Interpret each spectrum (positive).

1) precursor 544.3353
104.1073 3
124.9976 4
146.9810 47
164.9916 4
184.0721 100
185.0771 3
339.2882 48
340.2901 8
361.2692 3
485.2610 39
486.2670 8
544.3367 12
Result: Ion formula C26H52NNaO7P+; adduct and structure open. Likely class: Glycerophospholipids. Estimated probability 0.95. Elutes at 396 s.
Assigned peaks: 544.3367: precursor | 485.2610: C23H43NaO7P+ loss of C3H9N | 164.9916: C2H7NaO5P+ | 146.9810: C2H5NaO4P+

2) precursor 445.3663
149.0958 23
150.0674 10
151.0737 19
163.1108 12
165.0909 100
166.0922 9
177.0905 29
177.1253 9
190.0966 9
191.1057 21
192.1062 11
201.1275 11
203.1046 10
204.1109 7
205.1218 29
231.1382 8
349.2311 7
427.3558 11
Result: Ion formula C29H49O3+; adduct and structure open. Likely class: Prenol lipids. Estimated probability 1.00. Elutes at 494 s.
Assigned peaks: 427.3558: C29H47O2+ loss of H2O | 231.1382: C15H19O2+ | 205.1218: C13H17O2+ | 203.1046: C13H15O2+ | 201.1275: C14H17O+ | 191.1057: C12H15O2+ | 177.0905: C11H13O2+ | 165.0909: C10H13O2+ | 163.1108: C11H15O+ | 149.0958: C10H13O+

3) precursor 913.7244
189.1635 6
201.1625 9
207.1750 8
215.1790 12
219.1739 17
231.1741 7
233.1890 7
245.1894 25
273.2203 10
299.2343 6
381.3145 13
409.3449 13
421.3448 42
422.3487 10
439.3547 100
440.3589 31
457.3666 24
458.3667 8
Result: Ion formula C60H97O6+; adduct and structure open. Likely class: Prenol lipids. Estimated probability 0.93. Elutes at 447 s.
Assigned peaks: 457.3666: C30H49O3+ | 439.3547: C30H47O2+ | 421.3448: C30H45O+ | 409.3449: C29H45O+ | 381.3145: C27H41O+ | 299.2343: C21H31O+ | 273.2203: C19H29O+ | 245.1894: C17H25O+ | 233.1890: C16H25O+ | 231.1741: C16H23O+ | 219.1739: C15H23O+ | 215.1790: C16H23+ | 207.1750: C14H23O+ | 201.1625: C15H21+ | 189.1635: C14H21+

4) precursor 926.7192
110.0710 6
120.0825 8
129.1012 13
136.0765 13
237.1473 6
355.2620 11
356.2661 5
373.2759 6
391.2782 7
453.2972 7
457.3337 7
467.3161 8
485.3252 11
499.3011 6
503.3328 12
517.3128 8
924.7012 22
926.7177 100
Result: No confident match or formula. Elutes at 298 s.

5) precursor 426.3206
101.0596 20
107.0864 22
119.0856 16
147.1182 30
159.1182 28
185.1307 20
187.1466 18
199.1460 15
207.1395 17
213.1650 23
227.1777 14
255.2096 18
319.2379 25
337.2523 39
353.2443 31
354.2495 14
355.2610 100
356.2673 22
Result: Muricholic acid, CC(CCC(=O)O)C1CCC2C3C(O)C(O)C4CC(O)CCC4(C)C3CCC12C or a close isomer (C24H40O5, [M+NH4]+). Likely class: Steroids and steroid derivatives. Estimated probability 0.93. Elutes at 303 s.
Candidates for C24H40O5 [M+NH4]+, with the chance of each: 48% Muricholic acid, CC(CCC(=O)O)C1CCC2C3C(O)C(O)C4CC(O)CCC4(C)C3CCC12C | 6% 3a,4b,7a-trihydroxy-5b-cholanoic acid, CC(CCC(=O)O)C1CCC2C3C(O)CC4C(O)C(O)CCC4(C)C3CCC12C | 5% 3beta,5alpha,6beta-Trihydroxycholan-24-oic Acid, CC(CCC(=O)O)C1CCC2C3CC(O)C4(O)CC(O)CCC4(C)C3CCC12C | 5% 1beta,3alpha,7alpha-Trihydroxy-5beta-cholan-24-oic Acid, CC(CCC(=O)O)C1CCC2C3C(O)CC4CC(O)CC(O)C4(C)C3CCC12C | 5% CC(CCC(=O)O)C1CCC2C3C(O)CC4CC(O)CCC4(C)C3C(O)CC12C | 31% not listed
Assigned peaks: 355.2610: C24H35O2+ loss of H9NO3 | 337.2523: C24H33O+ loss of H11NO4 | 227.1777: C17H23+ | 213.1650: C16H21+ | 187.1466: C14H19+ | 185.1307: C14H17+ | 119.0856: C9H11+ | 107.0864: C8H11+ | 101.0596: C5H9O2+

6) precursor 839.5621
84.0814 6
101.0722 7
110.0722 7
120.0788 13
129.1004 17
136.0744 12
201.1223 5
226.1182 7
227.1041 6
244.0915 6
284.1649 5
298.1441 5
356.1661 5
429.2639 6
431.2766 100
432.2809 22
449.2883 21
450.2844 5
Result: No annotation. Elutes at 284 s.

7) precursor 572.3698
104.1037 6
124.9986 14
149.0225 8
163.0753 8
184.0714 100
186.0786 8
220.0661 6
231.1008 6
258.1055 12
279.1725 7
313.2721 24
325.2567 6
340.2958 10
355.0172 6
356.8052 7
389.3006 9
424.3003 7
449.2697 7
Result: Likely formula C30H54NO7P ([M+H]+, ion C30H55NO7P+). Likely class: Glycerophospholipids. Estimated probability 0.97. Elutes at 409 s.
Assigned peaks: 313.2721: C19H37O3+ | 231.1008: C14H15O3+ | 163.0753: C10H11O2+ | 149.0225: C8H5O3+ | 124.9986: C2H6O4P+

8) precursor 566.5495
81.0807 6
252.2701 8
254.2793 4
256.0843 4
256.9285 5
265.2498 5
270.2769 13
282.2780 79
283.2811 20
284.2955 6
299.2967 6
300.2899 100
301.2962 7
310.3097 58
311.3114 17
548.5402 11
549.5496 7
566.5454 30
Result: Ion formula C36H72NO3+; adduct and structure open. Estimated probability 1.00. Elutes at 569 s.
Assigned peaks: 566.5454: precursor | 548.5402: C36H70NO2+ loss of H2O | 310.3097: C20H40NO+ | 300.2899: C18H38NO2+ | 284.2955: C18H38NO+ | 282.2780: C18H36NO+ | 270.2769: C17H36NO+ | 252.2701: C17H34N+

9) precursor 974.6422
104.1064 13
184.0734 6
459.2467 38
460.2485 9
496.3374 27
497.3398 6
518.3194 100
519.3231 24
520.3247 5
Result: Ion formula C48H98NO14P2+; adduct and structure open. Another ion of the same compound would help confirm this. Estimated probability 0.91. Elutes at 394 s.
Assigned peaks: 184.0734: C5H15NO4P+ | 104.1064: C5H14NO+

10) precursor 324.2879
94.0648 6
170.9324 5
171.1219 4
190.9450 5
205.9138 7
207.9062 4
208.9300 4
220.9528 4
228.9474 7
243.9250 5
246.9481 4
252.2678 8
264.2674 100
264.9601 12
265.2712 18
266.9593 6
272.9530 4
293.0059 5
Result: Ion formula C20H38NO2+; adduct and structure open. Estimated probability 0.96. Elutes at 421 s.
Assigned peaks: 264.2674: C18H34N+ loss of C2H4O2 | 252.2678: C17H34N+ loss of C3H4O2 | 94.0648: C6H8N+

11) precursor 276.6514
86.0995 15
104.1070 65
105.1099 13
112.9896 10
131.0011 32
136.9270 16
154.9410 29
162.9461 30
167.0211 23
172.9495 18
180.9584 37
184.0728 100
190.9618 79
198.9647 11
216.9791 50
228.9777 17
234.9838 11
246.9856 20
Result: Unknown. Elutes at 393 s.

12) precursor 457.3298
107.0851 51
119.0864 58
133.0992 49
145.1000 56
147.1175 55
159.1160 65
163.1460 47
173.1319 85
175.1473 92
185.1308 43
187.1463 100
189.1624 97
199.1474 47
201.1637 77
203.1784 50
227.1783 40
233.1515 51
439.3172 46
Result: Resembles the [M+H-H2O]+ spectrum of Maslinic acid (CC1(C)CCC2(C(=O)O)CCC3(C)C(=CCC4C5(C)CC(O)C(O)C(C)(C)C5CCC43C)C2C1, m/z 455.3520); the precursor differs by +O -CH2. 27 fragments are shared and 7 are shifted. That gives C29H45O4+. Treat the relationship as a lead only. Elutes at 322 s.
Assigned peaks: 439.3172: C29H43O3+ loss of H2O | 227.1783: C17H23+ | 203.1784: C15H23+ | 201.1637: C15H21+ | 199.1474: C15H19+ | 189.1624: C14H21+ | 187.1463: C14H19+ | 185.1308: C14H17+ | 175.1473: C13H19+ | 173.1319: C13H17+ | 159.1160: C12H15+ | 147.1175: C11H15+ | 145.1000: C11H13+ | 119.0864: C9H11+ | 107.0851: C8H11+

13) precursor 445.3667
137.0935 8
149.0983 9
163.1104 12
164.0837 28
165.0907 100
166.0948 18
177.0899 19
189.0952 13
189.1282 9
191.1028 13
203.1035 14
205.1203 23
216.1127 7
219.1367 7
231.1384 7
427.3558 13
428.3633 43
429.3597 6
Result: Ion formula C29H49O3+; adduct and structure open. Likely class: Prenol lipids. Estimated probability 1.00. Elutes at 527 s.
Assigned peaks: 427.3558: C29H47O2+ loss of H2O | 231.1384: C15H19O2+ | 219.1367: C14H19O2+ | 205.1203: C13H17O2+ | 189.1282: C13H17O+ | 177.0899: C11H13O2+ | 165.0907: C10H13O2+ | 163.1104: C11H15O+

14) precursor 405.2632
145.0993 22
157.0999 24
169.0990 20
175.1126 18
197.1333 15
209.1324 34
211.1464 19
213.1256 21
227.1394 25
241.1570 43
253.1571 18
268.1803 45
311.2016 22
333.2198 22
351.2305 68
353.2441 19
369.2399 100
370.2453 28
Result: Likely formula C24H36O5 ([M+H]+, ion C24H37O5+). Likely class: Steroids and steroid derivatives. Estimated probability 0.89. Elutes at 285 s.
Candidates for C24H36O5 [M+H]+, with the chance of each: 44% 7alpha,12alpha-dihydroxy-3-oxochol-4-en-24-oate, CC(CCC(=O)O)C1CCC2C3C(O)CC4=CC(=O)CCC4(C)C3CC(O)C12C | 16% 3alpha,12alpha-Dihydroxy-6-oxo-5beta-chol-7-en-24-oic Acid, CC(CCC(=O)O)C1CCC2C3=CC(=O)C4CC(O)CCC4(C)C3CC(O)C21C | 40% not listed
Assigned peaks: 369.2399: C24H33O3+ loss of 2 H2O | 351.2305: C24H31O2+ loss of 3 H2O | 333.2198: C24H29O+ loss of H8O4 | 311.2016: C21H27O2+ loss of C3H10O3 | 241.1570: C17H21O+ | 213.1256: C15H17O+ | 211.1464: C16H19+ | 209.1324: C16H17+ | 197.1333: C15H17+ | 175.1126: C12H15O+ | 157.0999: C12H13+

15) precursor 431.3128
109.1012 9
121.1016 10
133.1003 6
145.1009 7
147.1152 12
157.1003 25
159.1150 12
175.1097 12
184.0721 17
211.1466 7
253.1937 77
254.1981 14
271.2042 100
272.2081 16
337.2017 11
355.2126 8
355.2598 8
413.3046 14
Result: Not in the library, but it fragments like diosgenin (CC1CCC2(OC1)OC1CC3C4CC=C5CC(O)CCC5(C)C4CCC3(C)C1C2C) offset by +15.9949 = +O. 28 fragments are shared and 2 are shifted. Ion C27H43O4+, neutral C27H42O4. Reads as an extra oxygen (hydroxylated or oxidized form). The formula is firmer than the structure. Elutes at 402 s.
Assigned peaks: 271.2042: C19H27O+ | 253.1937: C19H25+ | 211.1466: C16H19+ | 157.1003: C12H13+ | 145.1009: C11H13+ | 133.1003: C10H13+ | 121.1016: C9H13+ | 109.1012: C8H13+

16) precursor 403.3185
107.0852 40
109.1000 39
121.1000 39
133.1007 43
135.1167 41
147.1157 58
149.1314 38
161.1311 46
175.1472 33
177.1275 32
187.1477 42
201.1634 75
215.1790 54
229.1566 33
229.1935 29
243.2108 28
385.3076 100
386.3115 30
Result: Ion formula C26H43O3+; adduct and structure open. Likely class: Steroids and steroid derivatives. Estimated probability 1.00. Elutes at 431 s.
Assigned peaks: 385.3076: C26H41O2+ loss of H2O | 243.2108: C18H27+ | 229.1935: C17H25+ | 229.1566: C16H21O+ | 215.1790: C16H23+ | 201.1634: C15H21+ | 187.1477: C14H19+ | 177.1275: C12H17O+ | 175.1472: C13H19+ | 161.1311: C12H17+ | 149.1314: C11H17+ | 147.1157: C11H15+ | 135.1167: C10H15+ | 133.1007: C10H13+ | 121.1000: C9H13+ | 109.1000: C8H13+ | 107.0852: C8H11+

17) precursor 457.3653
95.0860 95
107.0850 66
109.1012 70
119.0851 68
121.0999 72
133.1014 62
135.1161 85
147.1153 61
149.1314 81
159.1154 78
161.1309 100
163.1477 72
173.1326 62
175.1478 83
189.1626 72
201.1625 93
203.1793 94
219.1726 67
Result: Likely formula C30H48O3 ([M+H]+, ion C30H49O3+). Likely class: Prenol lipids. Estimated probability 0.73. Elutes at 391 s.
Assigned peaks: 219.1726: C15H23O+ | 203.1793: C15H23+ | 201.1625: C15H21+ | 189.1626: C14H21+ | 175.1478: C13H19+ | 173.1326: C13H17+ | 163.1477: C12H19+ | 161.1309: C12H17+ | 159.1154: C12H15+ | 149.1314: C11H17+ | 147.1153: C11H15+ | 135.1161: C10H15+ | 133.1014: C10H13+ | 121.0999: C9H13+ | 119.0851: C9H11+ | 109.1012: C8H13+ | 107.0850: C8H11+ | 95.0860: C7H11+

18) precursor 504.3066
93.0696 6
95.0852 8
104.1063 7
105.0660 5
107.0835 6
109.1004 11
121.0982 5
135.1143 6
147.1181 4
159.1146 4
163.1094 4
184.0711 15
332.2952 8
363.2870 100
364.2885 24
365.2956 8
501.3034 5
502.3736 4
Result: Ion formula C25H47NO7P+; adduct and structure open. Likely class: Glycerophospholipids. Estimated probability 1.00. Elutes at 383 s.
Assigned peaks: 363.2870: C23H39O3+ | 332.2952: C22H38NO+ | 109.1004: C8H13+ | 104.1063: C5H14NO+ | 95.0852: C7H11+ | 93.0696: C7H9+

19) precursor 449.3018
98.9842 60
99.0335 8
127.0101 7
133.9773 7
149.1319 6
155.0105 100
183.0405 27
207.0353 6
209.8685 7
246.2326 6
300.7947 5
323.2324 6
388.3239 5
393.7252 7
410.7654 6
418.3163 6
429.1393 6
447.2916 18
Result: Unknown. Elutes at 506 s.

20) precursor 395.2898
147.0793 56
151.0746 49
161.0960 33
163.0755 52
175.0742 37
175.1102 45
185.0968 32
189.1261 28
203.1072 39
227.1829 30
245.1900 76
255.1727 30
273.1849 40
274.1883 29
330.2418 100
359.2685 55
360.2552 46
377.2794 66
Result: Ion C22H39N2O4+; neutral C22H38N2O4, RDBE 5; structure open. Elutes at 284 s.
Assigned peaks: 377.2794: C22H37N2O3+ loss of H2O | 360.2552: C22H34NO3+ loss of H2O + NH3 | 359.2685: C22H35N2O2+ loss of 2 H2O | 330.2418: C21H32NO2+ loss of CH7NO2 | 245.1900: C17H25O+ | 203.1072: C13H15O2+ | 189.1261: C13H17O+ | 185.0968: C13H13O+ | 175.1102: C12H15O+ | 175.0742: C11H11O2+ | 163.0755: C10H11O2+ | 161.0960: C11H13O+ | 151.0746: C9H11O2+ | 147.0793: C10H11O+

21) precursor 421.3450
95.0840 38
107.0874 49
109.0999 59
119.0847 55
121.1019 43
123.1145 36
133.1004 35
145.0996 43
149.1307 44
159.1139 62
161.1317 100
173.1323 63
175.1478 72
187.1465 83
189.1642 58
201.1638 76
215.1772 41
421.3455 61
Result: Ion formula C30H45O+; adduct and structure open. Estimated probability 0.95. Elutes at 447 s.
Assigned peaks: 421.3455: precursor | 201.1638: C15H21+ | 189.1642: C14H21+ | 187.1465: C14H19+ | 175.1478: C13H19+ | 173.1323: C13H17+ | 161.1317: C12H17+ | 145.0996: C11H13+ | 133.1004: C10H13+ | 121.1019: C9H13+ | 119.0847: C9H11+ | 109.0999: C8H13+ | 95.0840: C7H11+

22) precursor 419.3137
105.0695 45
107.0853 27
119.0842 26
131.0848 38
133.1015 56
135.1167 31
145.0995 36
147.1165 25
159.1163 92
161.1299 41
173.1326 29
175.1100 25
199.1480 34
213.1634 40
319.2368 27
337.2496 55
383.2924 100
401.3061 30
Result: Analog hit: 3a,4b,7a-trihydroxy-5b-cholanoic acid | CC(CCC(=O)O)C1CCC2C3C(O)CC4C(O)C(O)CCC4(C)C3CCC12C | [M+H-H2O]+ | delta +28.0313 | +C2H4. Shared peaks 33, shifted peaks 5. That gives C26H43O4+. The link is tentative. Elutes at 367 s.
Assigned peaks: 401.3061: C26H41O3+ loss of H2O | 383.2924: C26H39O2+ loss of 2 H2O | 337.2496: C24H33O+ loss of C2H10O3 | 213.1634: C16H21+ | 199.1480: C15H19+ | 173.1326: C13H17+ | 159.1163: C12H15+ | 147.1165: C11H15+ | 135.1167: C10H15+ | 133.1015: C10H13+ | 131.0848: C10H11+ | 119.0842: C9H11+ | 107.0853: C8H11+ | 105.0695: C8H9+

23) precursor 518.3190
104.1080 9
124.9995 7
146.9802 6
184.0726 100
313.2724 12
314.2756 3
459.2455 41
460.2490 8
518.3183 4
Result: Ion formula C24H50NNaO7P+; adduct and structure open. Likely class: Glycerophospholipids. Estimated probability 1.00. Elutes at 394 s.
Assigned peaks: 518.3183: precursor | 459.2455: C21H41NaO7P+ loss of C3H9N | 313.2724: C19H37O3+ | 146.9802: C2H5NaO4P+ | 104.1080: C5H14NO+

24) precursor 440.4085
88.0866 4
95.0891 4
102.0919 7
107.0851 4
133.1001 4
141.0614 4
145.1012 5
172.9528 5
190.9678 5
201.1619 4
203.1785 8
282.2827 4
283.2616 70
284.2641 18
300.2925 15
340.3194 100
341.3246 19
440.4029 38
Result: Likely formula C27H53NO3 ([M+H]+, ion C27H54NO3+). Likely class: Fatty Acyls. Estimated probability 0.91. Elutes at 422 s.
Candidates for C27H53NO3 [M+H]+, with the chance of each: 21% CCCCCCCCCCCCCCCC(=O)OCCN1C(C)(C)CC(O)CC1(C)C (in silico) | 79% not listed
Assigned peaks: 340.3194: C21H42NO2+ | 283.2616: C18H35O2+ | 203.1785: C15H23+ | 201.1619: C15H21+ | 145.1012: C11H13+ | 133.1001: C10H13+ | 102.0919: C5H12NO+

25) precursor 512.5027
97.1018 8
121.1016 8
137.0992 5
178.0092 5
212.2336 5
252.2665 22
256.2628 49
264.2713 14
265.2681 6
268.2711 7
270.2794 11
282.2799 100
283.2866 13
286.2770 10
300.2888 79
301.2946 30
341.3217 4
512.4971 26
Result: Ion formula C32H66NO3+; adduct and structure open. Estimated probability 0.98. Elutes at 536 s.
Assigned peaks: 512.4971: precursor | 300.2888: C18H38NO2+ | 282.2799: C18H36NO+ | 270.2794: C17H36NO+ | 256.2628: C16H34NO+ | 252.2665: C17H34N+ | 121.1016: C9H13+ | 97.1018: C7H13+

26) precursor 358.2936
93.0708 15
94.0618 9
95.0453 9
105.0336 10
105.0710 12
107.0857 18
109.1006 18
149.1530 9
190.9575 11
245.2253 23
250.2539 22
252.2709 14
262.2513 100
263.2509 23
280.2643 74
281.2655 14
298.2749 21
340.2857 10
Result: Ion formula C20H40NO4+; adduct and structure open. Estimated probability 0.98. Elutes at 381 s.
Assigned peaks: 340.2857: C20H38NO3+ loss of H2O | 298.2749: C18H36NO2+ loss of C2H4O2 | 280.2643: C18H34NO+ loss of C2H6O3 | 262.2513: C18H32N+ loss of C2H8O4 | 250.2539: C17H32N+ | 245.2253: C18H29+ | 109.1006: C8H13+ | 107.0857: C8H11+ | 105.0336: C7H5O+ | 93.0708: C7H9+

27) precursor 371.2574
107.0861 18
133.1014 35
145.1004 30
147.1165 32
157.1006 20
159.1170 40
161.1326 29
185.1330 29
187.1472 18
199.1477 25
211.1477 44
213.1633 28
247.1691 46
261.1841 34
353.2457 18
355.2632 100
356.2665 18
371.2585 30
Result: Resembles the [M+H-2H2O]+ spectrum of 6a,12a-Dihydroxylithocholic acid (CC(CCC(=O)O)C1CCC2C3CC(O)C4CC(O)CCC4(C)C3CC(O)C12C, m/z 373.2737); the precursor differs by -H2. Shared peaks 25, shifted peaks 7. That gives C24H35O3+. The scaffold is a hypothesis. Elutes at 311 s.
Assigned peaks: 371.2585: precursor | 353.2457: C24H33O2+ loss of H2O | 261.1841: C17H25O2+ | 247.1691: C16H23O2+ | 213.1633: C16H21+ | 211.1477: C16H19+ | 199.1477: C15H19+ | 187.1472: C14H19+ | 185.1330: C14H17+ | 161.1326: C12H17+ | 159.1170: C12H15+ | 157.1006: C12H13+ | 147.1165: C11H15+ | 145.1004: C11H13+ | 133.1014: C10H13+ | 107.0861: C8H11+

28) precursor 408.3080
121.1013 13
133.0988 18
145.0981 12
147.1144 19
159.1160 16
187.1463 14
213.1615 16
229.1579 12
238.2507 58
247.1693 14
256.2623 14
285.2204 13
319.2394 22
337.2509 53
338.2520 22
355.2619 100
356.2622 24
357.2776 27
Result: Ion formula C24H42NO4+; adduct and structure open. Likely class: Steroids and steroid derivatives. Estimated probability 1.00. Elutes at 361 s.
Assigned peaks: 355.2619: C24H35O2+ loss of 2 H2O + NH3 | 337.2509: C24H33O+ loss of H9NO3 | 319.2394: C24H31+ loss of H11NO4 | 256.2623: C16H34NO+ | 247.1693: C16H23O2+ | 238.2507: C16H32N+ | 187.1463: C14H19+ | 159.1160: C12H15+ | 121.1013: C9H13+

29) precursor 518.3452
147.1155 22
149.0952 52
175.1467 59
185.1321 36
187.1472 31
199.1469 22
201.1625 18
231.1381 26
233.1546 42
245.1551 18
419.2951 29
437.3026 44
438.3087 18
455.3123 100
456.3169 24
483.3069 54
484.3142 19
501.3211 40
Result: Likely formula C30H44O6 ([M+NH4]+, ion C30H48NO6+). Estimated probability 0.98. Elutes at 339 s.
Assigned peaks: 501.3211: C30H45O6+ loss of NH3 | 483.3069: C30H43O5+ loss of H2O + NH3 | 455.3123: C29H43O4+ loss of CH5NO2 | 437.3026: C29H41O3+ loss of CH7NO3 | 419.2951: C29H39O2+ loss of CH9NO4 | 245.1551: C16H21O2+ | 233.1546: C15H21O2+ | 231.1381: C15H19O2+ | 201.1625: C15H21+ | 199.1469: C15H19+ | 187.1472: C14H19+ | 185.1321: C14H17+ | 175.1467: C13H19+ | 149.0952: C10H13O+ | 147.1155: C11H15+

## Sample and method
Source: Mus musculus
MS platform: impact
Extract: methanol-water (1:1)
Material: caecum tissue
Health: healthy
Method: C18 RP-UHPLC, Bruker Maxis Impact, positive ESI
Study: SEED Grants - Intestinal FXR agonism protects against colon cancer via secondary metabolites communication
Keywords: SEED Grants, Mouse, GNPS, Metabolomics
